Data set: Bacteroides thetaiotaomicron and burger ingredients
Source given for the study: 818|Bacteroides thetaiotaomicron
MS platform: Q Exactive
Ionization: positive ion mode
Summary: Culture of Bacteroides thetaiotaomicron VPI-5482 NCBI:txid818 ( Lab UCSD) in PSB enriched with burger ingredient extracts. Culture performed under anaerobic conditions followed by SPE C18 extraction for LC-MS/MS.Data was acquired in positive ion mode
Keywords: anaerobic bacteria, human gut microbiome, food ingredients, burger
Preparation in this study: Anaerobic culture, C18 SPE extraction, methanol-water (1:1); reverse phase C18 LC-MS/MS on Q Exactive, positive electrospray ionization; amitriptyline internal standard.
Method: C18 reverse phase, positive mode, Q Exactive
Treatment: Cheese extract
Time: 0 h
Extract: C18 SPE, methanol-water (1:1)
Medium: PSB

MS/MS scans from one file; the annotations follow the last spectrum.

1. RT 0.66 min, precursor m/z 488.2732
481.2360 2
451.4835 2
357.1766 8 C15H25N4O6+
341.1846 2
339.1678 9
311.1717 12 C14H23N4O4+
294.1458 13 C14H20N3O4+
245.1866 14 C12H25N2O3+
244.0933 29 C9H14N3O5+
228.1359 2
227.0663 2
226.0824 32 C9H12N3O4+
217.1339 3
216.0992 4
209.0568 5 C9H9N2O4+
200.1390 2
199.1809 2
199.0708 7 C8H11N2O4+
183.1125 3
181.0604 7 C8H9N2O3+
166.0502 4 C8H8NO3+
132.1019 4
129.0660 3
120.0811 2
102.0551 9 C4H8NO2+
86.0966 100 C5H12N+
84.0446 23 C4H6NO+
70.0656 12 C4H8N+
2. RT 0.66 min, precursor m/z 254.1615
254.1615 100 precursor
237.1346 5 C11H17N4O2+ (loss of NH3)
236.1239 1
212.1393 1
195.1130 77 C10H15N2O2+ (loss of CH5N3)
194.1291 13 C10H16N3O+ (loss of CH4N2O)
189.9766 6
167.1181 5 C9H15N2O+ (loss of C2H5N3O)
148.9734 1
130.9630 2
129.1024 2
125.0710 2
120.0811 2
110.0715 3
98.0602 2
86.0965 3
84.0811 1
84.0446 2
72.0812 2
70.0655 3 C4H8N+
3. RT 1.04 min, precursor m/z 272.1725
272.1722 100 precursor
255.1459 8 C11H19N4O3+ (loss of NH3)
254.1623 6 C11H20N5O2+ (loss of H2O)
213.1235 4 C10H17N2O3+ (loss of CH5N3)
201.1239 3
175.1192 70 C6H15N4O2+ (loss of C5H7NO)
158.0924 12 C6H12N3O2+
157.1084 3 C6H13N4O+
155.0816 3
140.0822 8 C6H10N3O+
130.0977 3
129.1024 16
129.0659 5
127.0868 3
116.0708 10 C5H10NO2+
115.0867 6 C5H11N2O+
112.0872 9 C5H10N3+
110.0716 3 C5H8N3+
101.0711 11
90.9768 4
86.0603 11
84.0810 19 C5H10N+
84.0446 4 C4H6NO+
75.0556 3
72.0813 6 C4H10N+
70.0656 59 C4H8N+
68.0499 3
60.0562 10
4. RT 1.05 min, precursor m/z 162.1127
162.1127 100 precursor
103.0391 22 C4H7O3+ (loss of C3H9N)
102.0914 5 C5H12NO+ (loss of C2H4O2)
85.0286 4 C4H5O2+ (loss of C3H11NO)
84.9599 1
70.0655 1
60.0813 18 C3H10N+
5. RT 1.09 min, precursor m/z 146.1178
146.1177 100 precursor
129.1107 5
129.1022 5
128.0195 1
112.0756 1
104.0707 1
87.0999 4
87.0442 84 C4H7O2+ (loss of C3H9N)
86.0966 3
86.0603 2
84.0810 13 C5H10N+ (loss of C2H6O2)
72.0811 1
60.0813 39 C3H10N+ (loss of C4H6O2)
6. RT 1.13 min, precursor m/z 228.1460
228.1459 100 precursor
211.1435 2
211.1193 17 C9H15N4O2+ (loss of NH3)
186.1239 2
183.1495 1
169.0973 96 C8H13N2O2+ (loss of CH5N3)
168.1133 5 C8H14N3O+ (loss of CH4N2O)
156.0768 1
141.1023 21 C7H13N2O+ (loss of C2H5N3O)
140.1182 2
130.0501 2
129.1023 15 C6H13N2O+ (loss of C3H5N3O)
115.0868 1
110.0714 3
99.0554 2
98.0601 4 C5H8NO+
86.0966 7 C5H12N+
84.0809 5 C5H10N+
84.0446 3
72.0811 4
70.0655 10 C4H8N+
69.0702 1
60.0561 5
7. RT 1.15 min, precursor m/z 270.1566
270.1564 100 precursor
253.1660 11
253.1297 4 C11H17N4O3+ (loss of NH3)
252.1457 2
242.1977 6
225.1709 2
211.1437 45
211.1081 81 C10H15N2O3+ (loss of CH5N3)
210.1240 12 C10H16N3O2+ (loss of CH4N2O)
193.0973 2
192.1136 2
183.1494 14 C10H19N2O+ (loss of CHN3O2)
183.1134 4 C9H15N2O2+ (loss of C2H5N3O)
182.1653 2
165.1025 4 C9H13N2O+
157.1086 5 C6H13N4O+
141.0658 2
129.1024 2
120.0809 3
112.0870 3
111.0748 2
110.0714 5 C5H8N3+
98.0601 4 C5H8NO+
86.0966 6 C5H12N+
84.0809 2
72.0811 4 C4H10N+
70.0655 13 C4H8N+
60.0561 2
8. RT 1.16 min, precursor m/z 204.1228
204.1232 39 precursor
166.0615 2
156.0770 3
147.1128 3
145.0497 15 C6H9O4+ from *CC(CC(=O)O)OC(C)=O
144.1021 3
138.0664 1
133.1055 3
132.1018 2
130.0863 2
129.1023 8
126.0552 1
120.0809 12 C8H10N+ (loss of CH8O4)
116.0707 8 C5H10NO2+ (loss of C4H8O2)
110.0714 17
87.0999 8
86.0966 45 C5H12N+
85.0286 100 C4H5O2+ acylcarnitine marker
84.0810 17 C5H10N+
84.0447 1
70.0655 11 C4H8N+
69.0703 6 C5H9+
60.0813 17 C3H10N+ protonated trimethylamine
9. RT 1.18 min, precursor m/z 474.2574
342.2029 3
324.1923 3
246.1451 35 C10H20N3O4+
229.1185 39 C10H17N2O4+
228.1347 2
211.1079 10 C10H15N2O3+
201.1235 47 C9H17N2O3+
185.1649 2
183.1130 22 C9H15N2O2+
175.1192 4 C6H15N4O2+
171.0766 3
156.1021 4
143.1181 5 C7H15N2O+
143.0817 2
138.0915 2
133.0609 53 C4H9N2O3+
132.1020 6 C6H14NO2+
129.1023 6 C6H13N2O+
127.0866 3
116.0708 2
102.0550 6 C4H8NO2+
87.0555 5 C3H7N2O+
86.0966 100 C5H12N+
86.0603 7 C4H8NO+
84.0810 4
84.0445 4 C4H6NO+
72.0811 16 C4H10N+
70.0655 15 C4H8N+
10. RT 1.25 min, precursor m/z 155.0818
155.0817 100 precursor
127.0867 16 C6H11N2O+ (loss of CO)
113.9638 1
99.0918 5 C5H11N2+ (loss of C2O2)
98.0602 2 C5H8NO+ (loss of C2H3NO)
85.0399 1 C3H5N2O+ (loss of C4H6O)
82.0654 5 C5H8N+ (loss of C2H3NO2)
70.0655 16 C4H8N+ (loss of C3H3NO2)
11. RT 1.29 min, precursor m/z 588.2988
402.1950 10 C11H28N7O9+
384.1888 28 C16H26N5O6+
327.2030 9
303.1306 24 C11H19N4O6+
285.1187 65
268.0925 19 C11H14N3O5+
244.0927 45 C9H14N3O5+
227.0670 11
226.0823 25 C9H12N3O4+
216.0977 29 C8H14N3O4+
213.1599 23 C11H21N2O2+
202.0824 25 C7H12N3O4+
198.0882 11 C8H12N3O3+
187.1083 90 C8H15N2O3+
185.1649 50 C10H21N2O+
185.0556 11 C7H9N2O4+
181.0611 13 C8H9N2O3+
171.0769 12 C7H11N2O3+
147.0766 9 C5H11N2O3+
129.1024 12 C6H13N2O+
127.0870 10 C6H11N2O+
87.0555 25 C3H7N2O+
86.0966 82 C5H12N+
86.0603 17 C4H8NO+
84.0810 13 C5H10N+
84.0447 11 C4H6NO+
72.0812 61 C4H10N+
70.0655 100 C4H8N+
12. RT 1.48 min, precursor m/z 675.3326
675.3262 8 precursor
559.4083 6
441.9595 7
316.3472 7
281.3048 6
269.1244 13
247.2299 6
245.1338 9
244.1297 17 C10H18N3O4+
241.1298 81 C10H17N4O3+
227.1025 12 C10H15N2O4+
215.1398 9 C10H19N2O3+
206.9205 6
199.1074 14 C9H15N2O3+
197.1281 6 C10H17N2O2+
175.1208 6
157.1091 11 C6H13N4O+
147.0768 9 C5H11N2O3+
140.0818 18 C6H10N3O+
112.0870 37 C5H10N3+
110.0792 6
102.0554 7 C4H8NO2+
86.8691 5
86.0968 19 C5H12N+
84.0444 9 C4H6NO+
71.0495 8 C4H7O+
70.0655 100 C4H8N+
60.0561 12

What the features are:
1 (488.2732): Ion C21H38N5O8+, likely [M+H]+ of C21H37N5O8; structure open.
2 (254.1615): Ion formula C11H20N5O2+; adduct and structure open. (p = 1.00)
3 (272.1725): C11H21N5O3, [M+H]+: Prolylarginine or an isomer (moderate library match). N=C(N)NCCCC(NC(=O)C1CCCN1)C(=O)O
4 (162.1127): Ion formula C7H16NO3+; adduct and structure open. (p = 1.00)
5 (146.1178): Ion formula C7H16NO2+; adduct and structure open.
6 (228.1460): Ion C9H18N5O2+, likely [M+H]+ of C9H17N5O2; structure open. Class: Carboxylic acids and derivatives. (p = 0.94).
Possible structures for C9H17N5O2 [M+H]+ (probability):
  CC1NC(=O)C(CCCNC(=N)N)NC1=O (in silico) 13%
  other 87%
7 (270.1566): Ion C11H20N5O3+, likely [M+H]+ of C11H19N5O3; structure open. Class: Carboxylic acids and derivatives.
Possible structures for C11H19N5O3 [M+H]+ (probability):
  N=C(N)NCCCC1NC(=O)C2CC(O)CN2C1=O (in silico) 17%
  other 83%
8 (204.1228): C9H18NO4, seen as [M]+; assigned to Acetylcarnitine, CC(=O)OC(CC(=O)O)C[N+](C)(C)C.
Possible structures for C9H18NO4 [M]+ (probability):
  Acetylcarnitine, CC(=O)OC(CC(=O)O)C[N+](C)(C)C 97%
  other 3%
9 (474.2574): Ion formula C20H36N5O8+; adduct and structure open. (p = 1.00)
10 (155.0818): Ion formula C7H11N2O2+; adduct and structure open.
11 (588.2988): Ion C24H42N7O10+, likely [M+H]+ of C24H41N7O10; structure open. (p = 0.99)
12 (675.3326): Ion C27H47N8O12+, likely [M+H]+ of C27H46N8O12; structure open. (p = 0.95)
